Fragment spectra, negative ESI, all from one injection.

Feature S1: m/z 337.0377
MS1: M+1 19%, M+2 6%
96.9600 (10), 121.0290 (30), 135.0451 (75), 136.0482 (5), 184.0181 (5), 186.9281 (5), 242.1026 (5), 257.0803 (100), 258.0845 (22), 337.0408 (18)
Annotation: Likely formula C15H14O7S ([M-H]-, ion C15H13O7S-). Estimated probability 0.91. RT = 5.3 min Energy setting: 15.
Fragment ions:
  96.9600 = HO4S-
  121.0290 = C7H5O2-
  135.0451 = C8H7O2-
  257.0803 = C15H13O4- (SO3 lost)
  337.0408 = C15H13O7S- (precursor)

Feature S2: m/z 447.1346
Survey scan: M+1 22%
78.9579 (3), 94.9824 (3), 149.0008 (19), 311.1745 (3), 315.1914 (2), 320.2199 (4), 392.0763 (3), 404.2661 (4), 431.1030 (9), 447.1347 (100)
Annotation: Unknown. RT = 8.7 min Energy setting: 15.

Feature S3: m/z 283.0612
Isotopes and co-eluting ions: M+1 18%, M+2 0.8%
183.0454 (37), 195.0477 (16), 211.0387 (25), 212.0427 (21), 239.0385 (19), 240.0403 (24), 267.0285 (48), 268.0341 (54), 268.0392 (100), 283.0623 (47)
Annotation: The ion is C16H11O5-. Likely class: Isoflavonoids. Estimated probability 0.99. RT = 7.6 min Energy setting: 15.
Fragment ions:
  183.0454 = C12H7O2-
  211.0387 = C13H7O3- (C3H4O2 lost)
  283.0623 = C16H11O5- (precursor)

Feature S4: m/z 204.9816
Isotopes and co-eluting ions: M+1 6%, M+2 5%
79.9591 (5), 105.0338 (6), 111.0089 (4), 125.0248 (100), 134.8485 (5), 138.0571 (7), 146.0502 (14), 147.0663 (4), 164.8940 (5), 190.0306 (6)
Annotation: Likely formula C6H6O6S ([M-H]-, ion C6H5O6S-). Estimated probability 0.95. RT = 1.6 min Energy setting: 15.
Fragment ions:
  111.0089 = C5H3O3- (CH2O3S lost)
  125.0248 = C6H5O3- (SO3 lost)
Ranked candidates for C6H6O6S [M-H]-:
  3-Hydroxy-2-methyl-4-pyrone sulfate, Cc1occc(=O)c1OS(=O)(=O)O: 0.43
  other: 0.57

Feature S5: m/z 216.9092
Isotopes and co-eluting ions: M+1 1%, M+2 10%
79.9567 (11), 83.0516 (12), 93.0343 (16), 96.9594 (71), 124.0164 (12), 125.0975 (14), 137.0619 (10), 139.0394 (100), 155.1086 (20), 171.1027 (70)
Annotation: Unassigned. RT = 2.8 min Energy setting: 15.

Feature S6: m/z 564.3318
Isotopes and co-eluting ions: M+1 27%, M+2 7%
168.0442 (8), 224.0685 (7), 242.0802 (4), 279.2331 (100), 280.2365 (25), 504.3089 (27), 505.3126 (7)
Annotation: Lipid: LPC 18:2 (C26H50NO7P, [M+HCOO]-). RT = 8.4 min Energy setting: 15.
Fragment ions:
  224.0685 = C7H15NO5P-
  279.2331 = C18H31O2-
  504.3089 = C25H47NO7P- (C2H4O2 lost)

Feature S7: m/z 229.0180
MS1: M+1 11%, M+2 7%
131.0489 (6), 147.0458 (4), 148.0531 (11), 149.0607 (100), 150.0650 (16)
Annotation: Likely formula C9H10O5S ([M-H]-, ion C9H9O5S-). Likely class: Organic sulfuric acids and derivatives. Estimated probability 0.98. RT = 5.4 min Energy setting: 15.
Fragment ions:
  131.0489 = C9H7O- (H2O4S lost)
  147.0458 = C9H7O2- (H2O3S lost)
  149.0607 = C9H9O2- (SO3 lost)
Ranked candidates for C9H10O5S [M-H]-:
  [2-hydroxy-5-(prop-2-en-1-yl)phenyl]oxidanesulfonic acid, C=CCc1ccc(O)c(OS(=O)(=O)O)c1: 0.28
  4-allylpyrocatechol sulfate, C=CCc1ccc(OS(=O)(=O)O)c(O)c1: 0.14
  other: 0.58

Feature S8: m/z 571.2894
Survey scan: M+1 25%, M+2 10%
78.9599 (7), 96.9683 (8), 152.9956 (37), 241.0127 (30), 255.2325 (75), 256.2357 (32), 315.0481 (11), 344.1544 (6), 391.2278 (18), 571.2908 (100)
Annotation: [M-H]- of LPI 16:0, C25H49O12P (rule-based lipid annotation). Branching and the place of the chain on the backbone are not determined. RT = 8.3 min Energy setting: 15.
Fragment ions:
  78.9599 = O3P-
  96.9683 = H2O4P-
  152.9956 = C3H6O5P-
  255.2325 = C16H31O2-
  315.0481 = C9H16O10P-
  391.2278 = C19H36O6P-
  571.2908 = C25H48O12P- (precursor)

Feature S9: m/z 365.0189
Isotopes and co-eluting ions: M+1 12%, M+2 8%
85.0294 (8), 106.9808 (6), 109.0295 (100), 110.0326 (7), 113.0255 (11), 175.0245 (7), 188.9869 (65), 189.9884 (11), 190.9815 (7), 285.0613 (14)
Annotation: Likely formula C12H14O11S ([M-H]-, ion C12H13O11S-). Likely class: Organooxygen compounds. Estimated probability 0.94. RT = 1.9 min Energy setting: 15.
Fragment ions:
  85.0294 = C4H5O2-
  106.9808 = C2H3O3S-
  109.0295 = C6H5O2-
  113.0255 = C5H5O3-
  175.0245 = C6H7O6-
  188.9869 = C6H5O5S-
  285.0613 = C12H13O8- (SO3 lost)
Ranked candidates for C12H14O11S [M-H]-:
  O=C(O)C1OC(Oc2ccccc2OS(=O)(=O)O)C(O)C(O)C1O (in silico): 0.16
  other: 0.84

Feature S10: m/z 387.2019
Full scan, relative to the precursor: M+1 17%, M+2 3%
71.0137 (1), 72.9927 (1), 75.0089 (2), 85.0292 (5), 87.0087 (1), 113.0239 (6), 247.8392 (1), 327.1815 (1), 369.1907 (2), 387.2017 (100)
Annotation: The ion is C19H31O8-. Estimated probability 1.00. RT = 3.4 min Energy setting: 15.
Fragment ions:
  71.0137 = C3H3O2-
  72.9927 = C2HO3-
  75.0089 = C2H3O3-
  85.0292 = C4H5O2-
  87.0087 = C3H3O3-
  113.0239 = C5H5O3-
  327.1815 = C17H27O6- (C2H4O2 lost)
  369.1907 = C19H29O7- (H2O lost)
  387.2017 = C19H31O8- (precursor)

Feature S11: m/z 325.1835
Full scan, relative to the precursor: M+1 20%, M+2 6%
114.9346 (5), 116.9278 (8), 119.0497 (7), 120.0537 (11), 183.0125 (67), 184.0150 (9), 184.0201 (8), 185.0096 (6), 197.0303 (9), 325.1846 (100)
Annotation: Likely formula C18H30O3S ([M-H]-, ion C18H29O3S-). Likely class: Benzene and substituted derivatives. Estimated probability 0.97. RT = 11.0 min Energy setting: 15.
Fragment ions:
  119.0497 = C8H7O-
  183.0125 = C8H7O3S-
  325.1846 = C18H29O3S- (precursor)
Ranked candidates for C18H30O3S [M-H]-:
  Dodecylbenzenesulfonic acid, CCCCCCCCCCCCc1ccc(S(=O)(=O)O)cc1: 0.06
  4-dodecan-3-ylbenzenesulfonic acid, CCCCCCCCCC(CC)c1ccc(S(=O)(=O)O)cc1: 0.04
  other: 0.90

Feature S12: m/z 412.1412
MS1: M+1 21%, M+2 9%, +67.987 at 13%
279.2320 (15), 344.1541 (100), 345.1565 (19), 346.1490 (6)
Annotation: Likely formula C16H27NO5S ([M-H+HCOONa]-, ion C17H27NNaO7S-). Another ion of the same compound would help confirm this. Estimated probability 0.91. RT = 8.3 min Energy setting: 15.

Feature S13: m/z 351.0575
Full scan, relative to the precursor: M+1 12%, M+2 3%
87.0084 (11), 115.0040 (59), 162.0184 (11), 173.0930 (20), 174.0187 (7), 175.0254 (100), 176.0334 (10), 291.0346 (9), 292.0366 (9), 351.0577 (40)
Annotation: The ion is C12H15O12-. Estimated probability 0.95. RT = 1.0 min Energy setting: 15.
Fragment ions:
  87.0084 = C3H3O3-
  115.0040 = C4H3O4-
  175.0254 = C6H7O6-
  291.0346 = C10H11O10- (C2H4O2 lost)
  351.0577 = C12H15O12- (precursor)

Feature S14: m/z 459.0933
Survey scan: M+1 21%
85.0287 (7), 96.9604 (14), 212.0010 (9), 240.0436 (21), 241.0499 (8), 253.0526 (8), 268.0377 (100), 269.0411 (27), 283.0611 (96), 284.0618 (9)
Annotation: Likely formula C22H20O11 ([M-H]-, ion C22H19O11-). Estimated probability 0.98. RT = 2.3 min Energy setting: 15.
Fragment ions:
  85.0287 = C4H5O2-
  253.0526 = C15H9O4-
  283.0611 = C16H11O5-

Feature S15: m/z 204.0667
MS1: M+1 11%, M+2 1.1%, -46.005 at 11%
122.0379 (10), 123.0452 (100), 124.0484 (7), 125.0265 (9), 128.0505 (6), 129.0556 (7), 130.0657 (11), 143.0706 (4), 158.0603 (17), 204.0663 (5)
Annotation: The ion is C11H10NO3-. Estimated probability 0.99. RT = 3.0 min Energy setting: 15.
Fragment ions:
  123.0452 = C7H7O2- (C4H3NO lost)
  128.0505 = C9H6N- (C2H4O3 lost)
  130.0657 = C9H8N- (C2H2O3 lost)
  158.0603 = C10H8NO- (CH2O2 lost)
  204.0663 = C11H10NO3- (precursor)

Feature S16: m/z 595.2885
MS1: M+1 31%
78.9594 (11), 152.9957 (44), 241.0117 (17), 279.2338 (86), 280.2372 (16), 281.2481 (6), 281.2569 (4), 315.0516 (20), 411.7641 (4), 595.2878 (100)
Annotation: Level 3: LPI 18:2 | C27H49O12P | [M-H]-. RT = 13.5 min Energy setting: 15.
Fragment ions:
  78.9594 = O3P-
  152.9957 = C3H6O5P-
  241.0117 = C6H10O8P-
  279.2338 = C18H31O2-
  281.2481 = C18H33O2-
  595.2878 = C27H48O12P- (precursor)

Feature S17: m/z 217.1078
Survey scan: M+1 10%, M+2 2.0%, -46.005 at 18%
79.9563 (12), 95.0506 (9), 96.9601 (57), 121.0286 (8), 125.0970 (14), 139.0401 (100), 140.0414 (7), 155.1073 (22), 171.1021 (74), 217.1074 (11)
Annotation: The ion is C10H17O5-. Estimated probability 0.94. RT = 2.9 min Energy setting: 15.
Fragment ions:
  95.0506 = C6H7O-
  121.0286 = C7H5O2- (C3H12O3 lost)
  125.0970 = C8H13O- (C2H4O4 lost)
  139.0401 = C7H7O3- (C3H10O2 lost)
  155.1073 = C9H15O2- (CH2O3 lost)
  171.1021 = C9H15O3- (CH2O2 lost)
  217.1074 = C10H17O5- (precursor)

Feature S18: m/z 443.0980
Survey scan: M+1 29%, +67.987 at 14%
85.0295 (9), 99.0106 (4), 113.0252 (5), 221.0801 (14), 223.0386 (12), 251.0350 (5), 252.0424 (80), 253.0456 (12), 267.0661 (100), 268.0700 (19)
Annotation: Likely formula C22H20O10 ([M-H]-, ion C22H19O10-). Likely class: Isoflavonoids. Estimated probability 0.93. RT = 4.7 min Energy setting: 15.
Fragment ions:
  85.0295 = C4H5O2-
  113.0252 = C5H5O3-
  221.0801 = C12H13O4-
  267.0661 = C16H11O4-
Ranked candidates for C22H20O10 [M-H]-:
  Formononetin 7-O-glucuronide, COc1ccc(-c2coc3cc(OC4OC(C(=O)O)C(O)C(O)C4O)ccc3c2=O)cc1: 0.46
  other: 0.54

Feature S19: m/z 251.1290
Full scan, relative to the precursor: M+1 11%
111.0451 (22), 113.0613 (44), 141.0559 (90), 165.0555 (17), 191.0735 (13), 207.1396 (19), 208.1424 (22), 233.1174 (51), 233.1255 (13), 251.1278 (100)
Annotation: Tentative composition C14H19O4-. Estimated probability 0.81. RT = 7.4 min Energy setting: 15.
Fragment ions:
  111.0451 = C6H7O2-
  113.0613 = C6H9O2-
  141.0559 = C7H9O3-
  165.0555 = C9H9O3- (C5H10O lost)
  207.1396 = C13H19O2- (CO2 lost)
  233.1174 = C14H17O3- (H2O lost)
  251.1278 = C14H19O4- (precursor)

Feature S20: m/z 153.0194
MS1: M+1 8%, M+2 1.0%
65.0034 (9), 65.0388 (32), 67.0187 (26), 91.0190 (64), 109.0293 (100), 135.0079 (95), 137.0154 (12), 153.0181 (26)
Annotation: Likely formula C7H6O4 ([M-H]-, ion C7H5O4-). Estimated probability 0.91. RT = 3.0 min Energy setting: 15.
Fragment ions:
  65.0034 = C4HO- (C3H4O3 lost)
  65.0388 = C5H5- (C2O4 lost)
  67.0187 = C4H3O- (C3H2O3 lost)
  109.0293 = C6H5O2- (CO2 lost)
  153.0181 = C7H5O4- (precursor)
Ranked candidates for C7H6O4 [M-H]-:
  3,5-dihydroxybenzoic acid, O=C(O)c1cc(O)cc(O)c1: 0.13
  2,4-Dihydroxybenzoic acid, O=C(O)c1ccc(O)cc1O: 0.08
  2,6-Dihydroxybenzoic acid, O=C(O)c1c(O)cccc1O: 0.07
  other: 0.72

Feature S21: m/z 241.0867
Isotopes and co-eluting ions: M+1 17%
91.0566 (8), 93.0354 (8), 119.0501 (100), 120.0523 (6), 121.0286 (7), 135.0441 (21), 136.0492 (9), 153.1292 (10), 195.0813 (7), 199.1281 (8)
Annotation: The ion is C15H13O3-. Estimated probability 1.00. RT = 4.8 min Energy setting: 15.
Fragment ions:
  91.0566 = C7H7-
  93.0354 = C6H5O-
  119.0501 = C8H7O-
  121.0286 = C7H5O2-
  135.0441 = C8H7O2-
  195.0813 = C14H11O- (CH2O2 lost)

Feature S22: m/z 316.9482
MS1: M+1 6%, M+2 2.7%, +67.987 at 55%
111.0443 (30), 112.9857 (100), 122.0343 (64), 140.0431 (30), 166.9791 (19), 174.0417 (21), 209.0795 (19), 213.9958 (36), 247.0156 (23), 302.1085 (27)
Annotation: Unassigned. RT = 13.2 min Energy setting: 15.

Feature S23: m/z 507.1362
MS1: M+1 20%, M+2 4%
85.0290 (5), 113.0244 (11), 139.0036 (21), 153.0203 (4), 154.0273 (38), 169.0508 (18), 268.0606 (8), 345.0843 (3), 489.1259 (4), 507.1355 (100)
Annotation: Likely formula C20H28O15 ([M-H]-, ion C20H27O15-). Likely class: Organooxygen compounds. Estimated probability 0.99. RT = 1.8 min Energy setting: 15.
Fragment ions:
  85.0290 = C4H5O2-
  113.0244 = C5H5O3-
  153.0203 = C7H5O4-
  169.0508 = C8H9O4-
  345.0843 = C14H17O10-
  489.1259 = C20H25O14- (H2O lost)
  507.1355 = C20H27O15- (precursor)

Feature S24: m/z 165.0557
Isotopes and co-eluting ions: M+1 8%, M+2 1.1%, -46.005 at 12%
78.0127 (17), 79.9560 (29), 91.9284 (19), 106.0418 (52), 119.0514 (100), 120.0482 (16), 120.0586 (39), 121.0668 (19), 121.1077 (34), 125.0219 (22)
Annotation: The ion is C9H9O3-. Estimated probability 1.00. RT = 2.2 min Energy setting: 15.
Fragment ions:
  119.0514 = C8H7O- (CH2O2 lost)
  121.0668 = C8H9O- (CO2 lost)

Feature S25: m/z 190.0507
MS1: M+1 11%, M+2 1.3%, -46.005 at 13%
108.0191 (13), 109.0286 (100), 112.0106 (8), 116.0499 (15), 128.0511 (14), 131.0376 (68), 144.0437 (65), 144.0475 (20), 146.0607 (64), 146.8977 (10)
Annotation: The ion is C10H8NO3-. Estimated probability 0.99. RT = 2.5 min Energy setting: 15.
Fragment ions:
  109.0286 = C6H5O2- (C4H3NO lost)
  116.0499 = C8H6N- (C2H2O3 lost)
  128.0511 = C9H6N- (CH2O3 lost)
  146.0607 = C9H8NO- (CO2 lost)

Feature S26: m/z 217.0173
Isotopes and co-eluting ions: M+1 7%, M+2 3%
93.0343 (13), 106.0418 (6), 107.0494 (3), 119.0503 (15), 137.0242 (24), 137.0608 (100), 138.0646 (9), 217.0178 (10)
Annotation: Likely formula C8H10O5S ([M-H]-, ion C8H9O5S-). Likely class: Organic sulfuric acids and derivatives. Estimated probability 0.90. RT = 2.0 min Energy setting: 15.
Fragment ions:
  93.0343 = C6H5O-
  119.0503 = C8H7O- (H2O4S lost)
  137.0242 = C7H5O3- (CH4O2S lost)
  137.0608 = C8H9O2- (SO3 lost)
  217.0178 = C8H9O5S- (precursor)
Ranked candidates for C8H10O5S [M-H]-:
  Tyrosol 4-sulfate, O=S(=O)(O)Oc1ccc(CCO)cc1: 0.44
  other: 0.56

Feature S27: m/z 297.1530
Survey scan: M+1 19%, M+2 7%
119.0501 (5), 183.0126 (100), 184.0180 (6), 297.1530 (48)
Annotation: Likely formula C16H26O3S ([M-H]-, ion C16H25O3S-). Likely class: Benzene and substituted derivatives. Estimated probability 0.98. RT = 8.5 min Energy setting: 15.
Fragment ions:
  119.0501 = C8H7O-
  183.0126 = C8H7O3S-
  297.1530 = C16H25O3S- (precursor)
Ranked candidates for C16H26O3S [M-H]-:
  4-decan-3-ylbenzenesulfonic acid, CCCCCCCC(CC)c1ccc(S(=O)(=O)O)cc1: 0.19
  4-decan-2-ylbenzenesulfonic acid, CCCCCCCCC(C)c1ccc(S(=O)(=O)O)cc1: 0.07
  4-decylbenzenesulfonic acid, CCCCCCCCCCc1ccc(S(=O)(=O)O)cc1: 0.05
  4-decan-5-ylbenzenesulfonic acid, CCCCCC(CCCC)c1ccc(S(=O)(=O)O)cc1: 0.04
  C10-LAS, CCCCCCC(CCC)c1ccc(S(=O)(=O)O)cc1: 0.04
  other: 0.61

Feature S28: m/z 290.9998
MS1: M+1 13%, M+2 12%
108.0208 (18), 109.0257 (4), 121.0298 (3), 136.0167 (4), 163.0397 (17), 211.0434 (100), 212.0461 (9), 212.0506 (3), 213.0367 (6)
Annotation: Likely formula C10H12O6S2 ([M-H]-, ion C10H11O6S2-). Likely class: Organooxygen compounds. Estimated probability 1.00. RT = 3.7 min Energy setting: 15.
Fragment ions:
  163.0397 = C9H7O3-
  211.0434 = C10H11O3S- (SO3 lost)
Ranked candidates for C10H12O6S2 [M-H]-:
  CSCCC(=O)c1ccc(O)c(OS(=O)(=O)O)c1 (in silico): 0.14
  CSCCC(=O)c1ccc(OS(=O)(=O)O)c(O)c1 (in silico): 0.06
  other: 0.80

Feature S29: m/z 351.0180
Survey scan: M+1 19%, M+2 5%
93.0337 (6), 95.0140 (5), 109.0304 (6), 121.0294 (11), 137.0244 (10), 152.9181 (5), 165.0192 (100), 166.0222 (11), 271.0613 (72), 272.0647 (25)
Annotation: Likely formula C15H12O8S ([M-H]-, ion C15H11O8S-). Likely class: Isoflavonoids. Estimated probability 0.96. RT = 4.5 min Energy setting: 15.
Fragment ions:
  93.0337 = C6H5O-
  95.0140 = C5H3O2-
  109.0304 = C6H5O2-
  121.0294 = C7H5O2-
  137.0244 = C7H5O3-
  165.0192 = C8H5O4-
  271.0613 = C15H11O5- (SO3 lost)
Ranked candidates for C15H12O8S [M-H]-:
  O=C1c2c(O)cc(O)cc2OCC1c1ccc(OS(=O)(=O)O)cc1 (in silico): 0.09
  O=C1c2c(O)cc(OS(=O)(=O)O)cc2OCC1c1ccc(O)cc1 (in silico): 0.05
  other: 0.86

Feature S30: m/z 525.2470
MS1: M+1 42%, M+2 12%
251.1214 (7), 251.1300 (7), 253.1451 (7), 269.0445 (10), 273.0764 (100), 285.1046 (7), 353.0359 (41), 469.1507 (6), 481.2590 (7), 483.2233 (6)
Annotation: No annotation. RT = 7.5 min Energy setting: 15.

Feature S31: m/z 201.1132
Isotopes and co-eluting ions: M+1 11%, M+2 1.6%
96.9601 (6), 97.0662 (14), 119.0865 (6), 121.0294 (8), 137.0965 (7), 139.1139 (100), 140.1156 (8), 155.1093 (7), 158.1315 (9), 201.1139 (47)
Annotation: The ion is C10H17O4-. Likely class: Fatty Acyls. Estimated probability 1.00. RT = 5.6 min Energy setting: 15.
Fragment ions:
  97.0662 = C6H9O-
  119.0865 = C9H11- (CH6O4 lost)
  121.0294 = C7H5O2- (C3H12O2 lost)
  137.0965 = C9H13O- (CH2O2 + H2O lost)
  139.1139 = C9H15O- (CH2O3 lost)
  155.1093 = C9H15O2- (CH2O2 lost)
  201.1139 = C10H17O4- (precursor)

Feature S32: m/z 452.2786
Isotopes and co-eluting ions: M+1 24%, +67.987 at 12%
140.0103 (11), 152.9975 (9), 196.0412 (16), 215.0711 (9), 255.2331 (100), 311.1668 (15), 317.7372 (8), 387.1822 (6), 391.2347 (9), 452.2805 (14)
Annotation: [M-H]- of LPE 16:0, C21H44NO7P (rule-based lipid annotation). RT = 8.7 min Energy setting: 15.
Fragment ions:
  255.2331 = C16H31O2-
  452.2805 = C21H43NO7P- (precursor)

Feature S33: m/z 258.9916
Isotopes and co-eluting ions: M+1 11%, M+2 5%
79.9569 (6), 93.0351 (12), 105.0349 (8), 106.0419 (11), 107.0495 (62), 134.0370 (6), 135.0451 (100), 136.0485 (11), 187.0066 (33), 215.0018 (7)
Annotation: Likely formula C9H8O7S ([M-H]-, ion C9H7O7S-). Estimated probability 0.98. RT = 1.3 min Energy setting: 15.
Fragment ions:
  93.0351 = C6H5O-
  105.0349 = C7H5O-
  107.0495 = C7H7O-
  135.0451 = C8H7O2-
  187.0066 = C7H7O4S- (C2O3 lost)
  215.0018 = C8H7O5S- (CO2 lost)
Ranked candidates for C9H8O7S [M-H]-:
  2-oxo-3-[4-(sulfooxy)phenyl]propanoic acid, O=C(O)C(=O)Cc1ccc(OS(=O)(=O)O)cc1: 0.44
  other: 0.56

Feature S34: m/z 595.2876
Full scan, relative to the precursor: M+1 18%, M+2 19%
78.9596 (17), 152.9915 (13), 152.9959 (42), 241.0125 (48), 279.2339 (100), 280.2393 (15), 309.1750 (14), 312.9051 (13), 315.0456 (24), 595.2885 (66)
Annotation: Fragments are those of a lysophosphatidylinositol. Mass fits LPI 18:2, C27H49O12P, as [M-H]-. RT = 9.2 min Energy setting: 15.
Fragment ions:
  78.9596 = O3P-
  152.9959 = C3H6O5P-
  279.2339 = C18H31O2-
  595.2885 = C27H48O12P- (precursor)

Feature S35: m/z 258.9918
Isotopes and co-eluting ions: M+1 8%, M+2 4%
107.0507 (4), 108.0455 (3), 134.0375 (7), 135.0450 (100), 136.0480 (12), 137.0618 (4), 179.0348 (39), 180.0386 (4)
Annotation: Likely formula C9H8O7S ([M-H]-, ion C9H7O7S-). Likely class: Cinnamic acids and derivatives. Estimated probability 0.96. RT = 2.2 min Energy setting: 15.
Fragment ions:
  107.0507 = C7H7O-
  135.0450 = C8H7O2-
  179.0348 = C9H7O4- (SO3 lost)
Ranked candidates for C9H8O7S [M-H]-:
  caffeic acid 3-sulfate, O=C(O)C=Cc1ccc(O)c(OS(=O)(=O)O)c1: 0.12
  Caffeic acid 4-O-sulfate, O=C(O)C=Cc1ccc(OS(=O)(=O)O)c(O)c1: 0.11
  other: 0.77

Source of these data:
Instrument: Waters SYNAPT G2-S
